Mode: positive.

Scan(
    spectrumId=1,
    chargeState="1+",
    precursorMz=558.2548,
    peakList=[(74.0600, 999, "C3H8NO+"), (264.1341, 955, "C13H18N3O3+"), (247.1075, 796, "C13H15N2O3+"), (274.1187, 647, "C14H16N3O3+"), (267.1334, 609, "C13H19N2O4+"), (246.1230, 584, "C13H16N3O2+"), (540.2451, 570, "C27H34N5O7+ (loss of H2O)"), (292.1294, 522, "C14H18N3O4+"), (166.0862, 442, "C9H12NO2+"), (136.0758, 303, "C8H10NO+")]
)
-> C27H36N5O8+; most likely C27H35N5O8 as [M+H]+. No structure assigned. Likely class: Polypeptides. Eluted at 9.5 min.
Chance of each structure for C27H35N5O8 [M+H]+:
  CC(O)C(NC(=O)C(Cc1ccc(O)cc1)NC(=O)C(N)CCC(N)=O)C(=O)NC(Cc1ccccc1)C(=O)O (in silico) 21%
  none of these 79%

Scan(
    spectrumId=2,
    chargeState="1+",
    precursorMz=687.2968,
    peakList=[(136.0756, 999, "C8H10NO+"), (249.1592, 887, "C14H21N2O2+"), (277.1542, 843, "C15H21N2O3+"), (279.0970, 314, "C13H15N2O5+"), (411.1512, 273, "C17H23N4O8+"), (133.0607, 269, "C4H9N2O3+"), (248.0879, 218, "C8H14N3O6+"), (555.2426, 195), (86.0964, 177, "C5H12N+"), (687.2980, 150, "C32H43N6O11+ precursor")]
)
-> C32H43N6O11+; most likely C32H42N6O11 as [M+H]+. No structure assigned. Eluted at 9.5 min.
Chance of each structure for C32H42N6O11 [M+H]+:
  CC(C)CC(NC(=O)C(N)Cc1ccc(O)cc1)C(=O)NC(Cc1ccc(O)cc1)C(=O)NC(CC(=O)O)C(=O)NC(CC(N)=O)C(=O)O 30%
  CCC(C)C(NC(=O)C(N)Cc1ccc(O)cc1)C(=O)NC(Cc1ccc(O)cc1)C(=O)NC(CC(=O)O)C(=O)NC(CC(N)=O)C(=O)O (in silico) 5%
  none of these 65%

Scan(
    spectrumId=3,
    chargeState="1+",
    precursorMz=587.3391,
    peakList=[(254.1132, 999, "C11H16N3O4+"), (385.2076, 968, "C17H29N4O6+"), (367.1971, 947), (498.2923, 650, "C23H40N5O7+ (loss of C3H7NO2)"), (272.1237, 619, "C11H18N3O5+"), (185.0920, 583, "C8H13N2O3+"), (86.0964, 462, "C5H12N+"), (587.3386, 425, "C26H47N6O9+ precursor"), (357.2129, 381), (157.0971, 366, "C7H13N2O2+")]
)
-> C26H47N6O9+; most likely C26H46N6O9 as [M+H]+. No structure assigned. Likely class: Polypeptides. Eluted at 9.6 min.

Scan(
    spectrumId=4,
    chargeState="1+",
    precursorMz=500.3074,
    peakList=[(298.1761, 999, "C14H24N3O4+"), (280.1658, 681, "C14H22N3O3+"), (86.0964, 430, "C5H12N+"), (70.0651, 365, "C4H8N+"), (185.0919, 365, "C8H13N2O3+"), (167.0815, 358, "C8H11N2O2+"), (383.2640, 275, "C19H35N4O4+ (loss of C4H7NO3)"), (500.3071, 258, "C23H42N5O7+ precursor"), (411.2599, 248, "C20H35N4O5+ (loss of C3H7NO2)"), (227.1749, 139, "C12H23N2O2+")]
)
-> C23H42N5O7+; most likely C23H41N5O7 as [M+H]+. No structure assigned. Likely class: Polypeptides. Eluted at 9.6 min.

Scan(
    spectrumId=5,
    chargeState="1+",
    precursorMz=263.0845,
    peakList=[(263.0846, 999, "C13H15N2O2S+ precursor"), (115.0324, 249, "C4H7N2S+ (loss of C9H8O2)"), (131.0491, 177, "C9H7O+ (loss of C4H8N2OS)"), (107.0491, 54, "C7H7O+ (loss of C6H8N2OS)"), (103.0542, 48, "C8H7+ (loss of C5H8N2O2S)"), (149.0593, 45, "C9H9O2+ (loss of C4H6N2S)"), (127.0326, 19, "C5H7N2S+ (loss of C8H8O2)"), (68.9989, 18), (217.7719, 17), (191.1360, 17)]
)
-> C13H15N2O2S+; most likely C13H14N2O2S as [M+H]+. No structure assigned. Eluted at 9.7 min.

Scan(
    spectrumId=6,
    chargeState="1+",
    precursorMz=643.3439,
    peakList=[(480.2814, 999, "C23H38N5O6+ (loss of C9H9NO2)"), (70.0651, 737, "C4H8N+"), (643.3446, 726, "C32H47N6O8+ precursor"), (233.1281, 702, "C13H17N2O2+"), (261.1229, 547, "C14H17N2O3+"), (383.2287, 459, "C18H31N4O5+"), (136.0756, 383, "C8H10NO+"), (229.1544, 341, "C11H21N2O3+"), (415.1968, 147, "C21H27N4O5+"), (286.1759, 143, "C13H24N3O4+")]
)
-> C32H47N6O8+; most likely C32H46N6O8 as [M+H]+. No structure assigned. Likely class: Polypeptides. Eluted at 9.8 min.
Chance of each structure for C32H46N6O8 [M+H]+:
  CCC(C)C(NC(=O)C1CCCN1C(=O)CNC(=O)C1CCCN1C(=O)C1CCCN1C(=O)C(N)Cc1ccc(O)cc1)C(=O)O (in silico) 9%
  CC(C)CC(NC(=O)C1CCCN1C(=O)CNC(=O)C1CCCN1C(=O)C1CCCN1C(=O)C(N)Cc1ccc(O)cc1)C(=O)O (in silico) 7%
  none of these 84%

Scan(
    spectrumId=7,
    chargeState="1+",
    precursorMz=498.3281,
    peakList=[(286.1760, 999, "C13H24N3O4+"), (211.1439, 391, "C11H19N2O2+"), (183.1492, 289, "C10H19N2O+"), (70.0651, 273, "C4H8N+"), (86.0965, 84, "C5H12N+"), (185.1648, 83, "C10H21N2O+"), (189.1228, 81, "C8H17N2O3+"), (213.1589, 36), (162.0279, 24), (488.7724, 24)]
)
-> C24H44N5O6+; most likely C24H43N5O6 as [M+H]+. No structure assigned. Likely class: Polypeptides. Eluted at 9.8 min.
Chance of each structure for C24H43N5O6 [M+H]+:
  CC(C)CC(N)C(=O)NC(C(=O)N1CCCC1C(=O)NC(CC(C)C)C(=O)NCC(=O)O)C(C)C (in silico) 7%
  CCC(C)C(N)C(=O)NC(C(=O)N1CCCC1C(=O)NC(CC(C)C)C(=O)NCC(=O)O)C(C)C (in silico) 3%
  none of these 90%

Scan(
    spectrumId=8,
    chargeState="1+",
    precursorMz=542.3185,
    peakList=[(328.2228, 999, "C16H30N3O4+"), (211.1440, 758, "C11H19N2O2+"), (183.1492, 514, "C10H19N2O+"), (70.0651, 461, "C4H8N+"), (231.1703, 144, "C11H23N2O3+"), (187.1077, 140, "C8H15N2O3+"), (312.1558, 126, "C14H22N3O5+"), (215.1028, 66, "C9H15N2O4+"), (86.0965, 53, "C5H12N+"), (494.2356, 38)]
)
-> C25H44N5O8+; most likely C25H43N5O8 as [M+H]+. No structure assigned. Likely class: Polypeptides. Eluted at 10.1 min.
Chance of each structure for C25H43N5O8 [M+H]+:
  CC(C)CC(NC(=O)C1CCCN1C(=O)C(NC(=O)C(N)CC(=O)O)C(C)C)C(=O)NC(C(=O)O)C(C)C (in silico) 14%
  CCC(C)C(NC(=O)C1CCCN1C(=O)C(NC(=O)C(N)CC(=O)O)C(C)C)C(=O)NC(C(=O)O)C(C)C (in silico) 6%
  none of these 80%

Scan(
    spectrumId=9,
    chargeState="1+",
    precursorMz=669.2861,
    peakList=[(136.0757, 999, "C8H10NO+"), (267.1337, 423, "C13H19N2O4+"), (240.0978, 357, "C10H14N3O4+"), (265.1181, 318, "C13H17N2O4+"), (237.1232, 308, "C12H17N2O3+"), (504.2095, 296, "C23H30N5O8+ (loss of C9H11NO2)"), (403.1603, 281), (486.1973, 173, "C23H28N5O7+ (loss of C9H13NO3)"), (375.1651, 140), (166.0864, 110, "C9H12NO2+")]
)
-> C32H41N6O10+; most likely C32H40N6O10 as [M+H]+. No structure assigned. Likely class: Polypeptides. Eluted at 10.1 min.
Chance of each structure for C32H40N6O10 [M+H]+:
  CC(O)C(NC(=O)C(Cc1ccc(O)cc1)NC(=O)C(CCC(N)=O)NC(=O)C1CCC(=O)N1)C(=O)NC(Cc1ccccc1)C(=O)O (in silico) 17%
  NC(=O)CCC(NC(=O)C1CCC(=O)N1)C(=O)NC(Cc1ccc(O)cc1)C(=O)NC(CCO)C(=O)NC(Cc1ccccc1)C(=O)O (in silico) 3%
  none of these 80%

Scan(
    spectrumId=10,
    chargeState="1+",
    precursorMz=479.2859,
    peakList=[(86.0963, 999, "C5H12N+"), (261.1594, 964, "C15H21N2O2+"), (233.1643, 912, "C14H21N2O+"), (219.1336, 399, "C9H19N2O4+"), (120.0807, 396, "C8H10N+"), (374.2404, 61), (261.1870, 57), (362.2847, 51), (267.8238, 49), (174.9935, 42)]
)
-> C24H39N4O6+; most likely C24H38N4O6 as [M+H]+. No structure assigned. Likely class: Polypeptides. Eluted at 10.2 min.

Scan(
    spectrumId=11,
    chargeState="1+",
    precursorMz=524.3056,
    peakList=[(211.1439, 999, "C11H19N2O2+"), (70.0651, 521, "C4H8N+"), (183.1490, 454, "C10H19N2O+"), (312.1548, 353, "C14H22N3O5+"), (425.2388, 345, "C20H33N4O6+ (loss of C5H9NO)"), (310.2121, 228, "C16H28N3O3+"), (187.1076, 173, "C8H15N2O3+"), (215.1025, 125, "C9H15N2O4+"), (282.2173, 87, "C15H28N3O2+"), (120.0807, 86, "C8H10N+")]
)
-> C25H42N5O7+; most likely C25H41N5O7 as [M+H]+. No structure assigned. Eluted at 10.3 min.

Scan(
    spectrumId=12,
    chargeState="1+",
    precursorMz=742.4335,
    peakList=[(310.2122, 999, "C16H28N3O3+"), (211.1439, 988, "C11H19N2O2+"), (425.2390, 547), (524.3076, 481), (528.3387, 389), (312.1551, 387, "C14H22N3O5+"), (70.0650, 358, "C4H8N+"), (183.1491, 317, "C10H19N2O+"), (423.2958, 225), (282.2174, 134, "C15H28N3O2+")]
)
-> C34H60N7O11+; most likely C34H59N7O11 as [M+H]+. No structure assigned. Eluted at 10.4 min.

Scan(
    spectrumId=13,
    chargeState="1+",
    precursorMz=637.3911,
    peakList=[(211.1440, 999, "C11H19N2O2+"), (310.2123, 934, "C16H28N3O3+"), (425.2393, 478, "C20H33N4O6+"), (524.3074, 311, "C25H42N5O7+ (loss of C6H11NO)"), (70.0651, 310, "C4H8N+"), (183.1493, 286, "C10H19N2O+"), (312.1548, 284, "C14H22N3O5+"), (538.3227, 159, "C26H44N5O7+ (loss of C5H9NO)"), (423.2964, 152), (282.2175, 125, "C15H28N3O2+")]
)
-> C31H53N6O8+; most likely C31H52N6O8 as [M+H]+. No structure assigned. Eluted at 10.4 min.

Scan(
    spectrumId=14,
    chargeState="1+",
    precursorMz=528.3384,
    peakList=[(211.1440, 999, "C11H19N2O2+"), (310.2123, 764, "C16H28N3O3+"), (183.1492, 408, "C10H19N2O+"), (70.0651, 213, "C4H8N+"), (528.3402, 197, "C25H46N5O7+ precursor"), (213.1596, 187, "C11H21N2O2+"), (423.2957, 155, "C22H39N4O4+ (loss of C3H7NO3)"), (185.1648, 130, "C10H21N2O+"), (395.3004, 94), (86.0962, 59, "C5H12N+")]
)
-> C25H46N5O7+; most likely C25H45N5O7 as [M+H]+. No structure assigned. Likely class: Polypeptides. Eluted at 10.4 min.

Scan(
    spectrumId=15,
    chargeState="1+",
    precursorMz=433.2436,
    peakList=[(120.0807, 999, "C8H10N+"), (263.1394, 408, "C14H19N2O3+ (loss of C8H14N2O2)"), (116.0706, 388, "C5H10NO2+"), (171.1132, 197, "C8H15N2O2+"), (143.1180, 192, "C7H15N2O+"), (229.1541, 154, "C11H21N2O3+"), (71.0856, 135, "C5H11+"), (85.1011, 133, "C6H13+"), (70.0651, 92, "C4H8N+"), (57.0702, 85, "C4H9+")]
)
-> C22H33N4O5+; most likely C22H32N4O5 as [M+H]+. No structure assigned. Eluted at 10.4 min.
Chance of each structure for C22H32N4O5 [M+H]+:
  CC(C)CC(NC(=O)CN)C(=O)NC(Cc1ccccc1)C(=O)N1CCCC1C(=O)O (in silico) 9%
  CCC(C)C(NC(=O)CN)C(=O)NC(Cc1ccccc1)C(=O)N1CCCC1C(=O)O (in silico) 5%
  none of these 86%

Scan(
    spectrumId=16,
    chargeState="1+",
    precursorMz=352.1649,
    peakList=[(159.0917, 999, "C10H11N2+ tryptophan immonium"), (335.1382, 729, "C20H19N2O3+ (loss of NH3)"), (144.0806, 507, "C10H10N+"), (130.0652, 392, "C9H8N+ indolylmethyl (quinolinium)"), (132.0809, 187, "C9H10N+ from *Cc1c[nH]c2ccccc12"), (170.0599, 180, "C11H8NO+ (loss of C9H14N2O2)"), (307.1461, 75), (146.0591, 66, "C9H8NO+"), (120.0808, 61, "C8H10N+ phenylalanine immonium"), (72.0662, 36)]
)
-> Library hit: Trp-Phe; C20H21N3O3; [M+H]+; NC(Cc1c[nH]c2ccccc12)C(=O)NC(Cc1ccccc1)C(=O)O. No standard was run, so an isomer is possible. Compound class: Carboxylic acids and derivatives. Eluted at 10.5 min.

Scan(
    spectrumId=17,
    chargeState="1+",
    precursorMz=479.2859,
    peakList=[(120.0808, 999, "C8H10N+"), (279.1701, 601, "C15H23N2O3+"), (173.1284, 429, "C8H17N2O2+"), (201.1234, 375, "C9H17N2O3+"), (348.1922, 61, "C18H26N3O4+ (loss of C6H13NO2)"), (86.0963, 59, "C5H12N+"), (233.1648, 43, "C14H21N2O+"), (303.1697, 41, "C17H23N2O3+ (loss of C7H16N2O3)"), (132.1022, 24)]
)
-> C24H39N4O6+; most likely C24H38N4O6 as [M+H]+. No structure assigned. Likely class: Polypeptides. Eluted at 11.1 min.

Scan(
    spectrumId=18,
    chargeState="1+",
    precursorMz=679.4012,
    peakList=[(348.1914, 999, "C18H26N3O4+"), (120.0807, 511, "C8H10N+"), (201.1233, 431, "C9H17N2O3+"), (461.2763, 419, "C24H37N4O5+"), (261.1591, 226, "C15H21N2O2+"), (233.1639, 161), (86.0964, 161, "C5H12N+"), (173.1282, 136, "C8H17N2O2+"), (443.2613, 132, "C19H35N6O6+"), (433.2799, 130)]
)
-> C33H55N6O9+; most likely C33H54N6O9 as [M+H]+. No structure assigned. Likely class: Polypeptides. Eluted at 11.4 min.

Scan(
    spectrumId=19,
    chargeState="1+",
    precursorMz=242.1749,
    peakList=[(179.1431, 999, "C12H19O+ (loss of CH5NO2)"), (161.1324, 878, "C12H17+ (loss of CH7NO3)"), (189.1274, 511, "C13H17O+ (loss of 2 H2O + NH3)"), (207.1376, 464, "C13H19O2+ (loss of H2O + NH3)"), (242.1737, 456, "C13H24NO3+ precursor"), (100.8974, 182), (97.0222, 181), (139.9608, 176)]
)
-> C13H24NO3+; most likely C13H20O3 as [M+NH4]+. No structure assigned. Eluted at 12.3 min.

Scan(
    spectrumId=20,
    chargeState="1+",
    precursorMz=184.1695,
    peakList=[(184.1695, 999, "C11H22NO+ precursor"), (149.1325, 658, "C11H17+ (loss of H2O + NH3)"), (167.1431, 608, "C11H19O+ (loss of NH3)"), (83.0854, 385, "C6H11+ (loss of C5H11NO)"), (69.0698, 283, "C5H9+ (loss of C6H13NO)"), (114.0908, 212, "C6H12NO+ (loss of C5H10)"), (81.0699, 170, "C6H9+ (loss of C5H13NO)"), (111.0804, 162, "C7H11O+ (loss of C4H11N)"), (100.0756, 144, "C5H10NO+ (loss of C6H12)"), (93.0699, 138, "C7H9+ (loss of C4H13NO)")]
)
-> The ion is C11H22NO+. Eluted at 12.3 min.

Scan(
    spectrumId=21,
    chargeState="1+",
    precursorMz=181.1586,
    peakList=[(181.1589, 999, "C12H21O+ precursor"), (163.1481, 646, "C12H19+ (loss of H2O)"), (116.9718, 525), (83.0854, 365, "C6H11+ (loss of C6H10O)"), (81.0699, 265, "C6H9+ (loss of C6H12O)"), (139.9878, 233), (121.1011, 207, "C9H13+ (loss of C3H8O)"), (97.1012, 190, "C7H13+ (loss of C5H8O)"), (69.0700, 190, "C5H9+ (loss of C7H12O)"), (107.0856, 175, "C8H11+ (loss of C4H10O)")]
)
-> The ion is C12H21O+. Eluted at 13.1 min.

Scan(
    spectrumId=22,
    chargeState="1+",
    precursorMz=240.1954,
    peakList=[(240.1955, 999, "C14H26NO2+ precursor"), (194.1903, 351, "C13H24N+ (loss of CH2O2)"), (95.0854, 190, "C7H11+ (loss of C7H15NO2)"), (177.1636, 167, "C13H21+ (loss of CH5NO2)"), (212.2014, 127, "C13H26NO+ (loss of CO)"), (121.1010, 110, "C9H13+ (loss of C5H13NO2)"), (81.0698, 98, "C6H9+ (loss of C8H17NO2)"), (195.1735, 93, "C13H23O+ (loss of CH3NO)"), (83.0854, 89, "C6H11+ (loss of C8H15NO2)"), (97.1011, 86, "C7H13+ (loss of C7H13NO2)")]
)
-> The ion is C14H26NO2+. Eluted at 13.5 min.
Chance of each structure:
  14-amino-14-oxotetradecanoic acid, NC(=O)CCCCCCCCCCCCC(=O)O as [M+H-H2O]+ (in silico) 11%
  azacyclopentadecane-2,15-dione, O=C1CCCCCCCCCCCCC(=O)N1 as [M+H]+ 9%
  13-cyanotridecanoic acid, N#CCCCCCCCCCCCCC(=O)O as [M+H]+ 5%
  none of these 75%

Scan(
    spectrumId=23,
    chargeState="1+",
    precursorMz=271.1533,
    peakList=[(197.0806, 999, "C10H13O4+ (loss of C4H10O)"), (169.0858, 893, "C9H13O3+ (loss of C5H10O2)"), (153.0911, 588, "C9H13O2+ (loss of C5H10O3)"), (225.1482, 580, "C13H21O3+ (loss of CH2O2)"), (271.1529, 493, "C14H23O5+ precursor"), (230.2476, 238), (57.0702, 215, "C4H9+"), (195.1375, 140, "C12H19O2+ (loss of C2H4O3)"), (179.0705, 128), (167.1065, 112, "C10H15O2+ (loss of C4H8O3)")]
)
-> C14H23O5+; most likely C14H22O5 as [M+H]+. No structure assigned. Eluted at 13.5 min.

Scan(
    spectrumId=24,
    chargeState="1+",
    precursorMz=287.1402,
    peakList=[(175.0155, 999, "C6H8O4P+ (loss of C8H16)"), (231.0778, 346, "C10H16O4P+ (loss of C4H8)"), (57.0702, 252, "C4H9+"), (246.0810, 99), (238.1387, 47), (68.9030, 39), (69.9113, 38)]
)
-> C14H24O4P+; most likely C14H23O4P as [M+H]+. No structure assigned. Eluted at 13.6 min.
Chance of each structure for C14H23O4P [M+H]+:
  (2,4-ditert-butylphenyl) dihydrogen phosphate, CC(C)(C)c1ccc(OP(=O)(O)O)c(C(C)(C)C)c1 33%
  (3,5-ditert-butylphenyl) dihydrogen phosphate, CC(C)(C)c1cc(OP(=O)(O)O)cc(C(C)(C)C)c1 5%
  none of these 62%

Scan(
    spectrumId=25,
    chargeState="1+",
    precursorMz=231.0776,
    peakList=[(175.0155, 999, "C6H8O4P+ (loss of C4H8)"), (57.0702, 243, "C4H9+ (loss of C6H7O4P)"), (231.0793, 28, "C10H16O4P+ precursor"), (58.0654, 24), (193.0260, 23), (91.0544, 21)]
)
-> C10H16O4P+; most likely C10H15O4P as [M+H]+. No structure assigned. Eluted at 13.6 min.
Chance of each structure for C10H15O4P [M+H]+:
  (4-tert-butylphenyl) dihydrogen phosphate, CC(C)(C)c1ccc(OP(=O)(O)O)cc1 10%
  none of these 90%

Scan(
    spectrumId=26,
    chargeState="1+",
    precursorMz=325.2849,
    peakList=[(226.1799, 999, "C13H24NO2+ (loss of C6H13N)"), (325.2849, 511, "C19H37N2O2+ precursor"), (308.2578, 227, "C19H34NO2+ (loss of NH3)"), (100.1120, 202, "C6H14N+"), (180.1743, 95, "C12H22N+ (loss of C7H15NO2)"), (208.1694, 75, "C13H22NO+ (loss of C6H15NO)"), (284.2941, 34), (83.0855, 30), (105.0700, 24), (225.1974, 20)]
)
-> The ion is C19H37N2O2+. Eluted at 13.8 min.

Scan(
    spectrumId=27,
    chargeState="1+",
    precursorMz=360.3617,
    peakList=[(360.3620, 999, "C25H46N+ precursor"), (91.0541, 108, "C7H7+"), (268.2994, 103, "C18H38N+ (loss of C7H8)"), (58.0654, 36, "C3H8N+"), (92.0792, 10), (184.0737, 8), (244.2052, 7)]
)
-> [M]+ of C25H46N: Cetalkonium, CCCCCCCCCCCCCCCC[N+](C)(C)Cc1ccccc1, or an isomer much like it. Likely class: Benzene and substituted derivatives. Eluted at 13.8 min.
Chance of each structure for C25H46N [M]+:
  Cetalkonium, CCCCCCCCCCCCCCCC[N+](C)(C)Cc1ccccc1 96%
  none of these 4%

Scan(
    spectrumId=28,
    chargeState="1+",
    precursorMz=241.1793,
    peakList=[(241.1790, 999, "C14H25O3+ precursor"), (141.1273, 593, "C9H17O+ (loss of C5H8O2)"), (181.1587, 477, "C12H21O+ (loss of C2H4O2)"), (57.0701, 322, "C4H9+ (loss of C10H16O3)"), (71.0855, 321, "C5H11+ (loss of C9H14O3)"), (81.0698, 188, "C6H9+ (loss of C8H16O3)"), (121.1010, 110, "C9H13+ (loss of C5H12O3)"), (123.1165, 103, "C9H15+ (loss of C5H10O3)"), (95.0854, 88, "C7H11+ (loss of C7H14O3)"), (223.1680, 80)]
)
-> The ion is C14H25O3+. Eluted at 13.9 min.

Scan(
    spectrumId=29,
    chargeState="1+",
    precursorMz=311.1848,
    peakList=[(293.1744, 999, "C17H25O4+ (loss of H2O)"), (265.1796, 680, "C16H25O3+ (loss of CH2O2)"), (237.1119, 539, "C13H17O4+ (loss of C4H10O)"), (209.1171, 353, "C12H17O3+ (loss of C5H10O2)"), (311.1850, 189, "C17H27O5+ precursor"), (255.1228, 122, "C13H19O5+ (loss of C4H8)"), (167.1065, 113, "C10H15O2+ (loss of C7H12O3)"), (57.0699, 55, "C4H9+"), (181.0495, 49, "C9H9O4+ (loss of C8H18O)"), (185.1173, 39)]
)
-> The ion is C17H27O5+. Eluted at 14.0 min.

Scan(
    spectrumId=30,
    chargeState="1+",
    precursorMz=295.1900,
    peakList=[(221.1170, 999, "C13H17O3+ (loss of C4H10O)"), (85.0284, 588, "C4H5O2+"), (239.1276, 315, "C13H19O4+ (loss of C4H8)"), (295.1894, 298, "C17H27O4+ precursor"), (101.0232, 231, "C4H5O3+ (loss of C13H22O)"), (139.1118, 207, "C9H15O+ (loss of C8H12O3)"), (193.1219, 199, "C12H17O2+ (loss of C5H10O2)"), (57.0702, 160, "C4H9+"), (133.0647, 135, "C9H9O+ (loss of C8H18O3)"), (175.1112, 127, "C12H15O+ (loss of C5H12O3)")]
)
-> C17H27O4+; most likely C17H26O4 as [M+H]+. No structure assigned. Eluted at 14.1 min.

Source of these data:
Source: Homo sapiens
Sample: method: LC-MS/MS positive, data-dependent MS2 setting IE1; material: saliva
Project: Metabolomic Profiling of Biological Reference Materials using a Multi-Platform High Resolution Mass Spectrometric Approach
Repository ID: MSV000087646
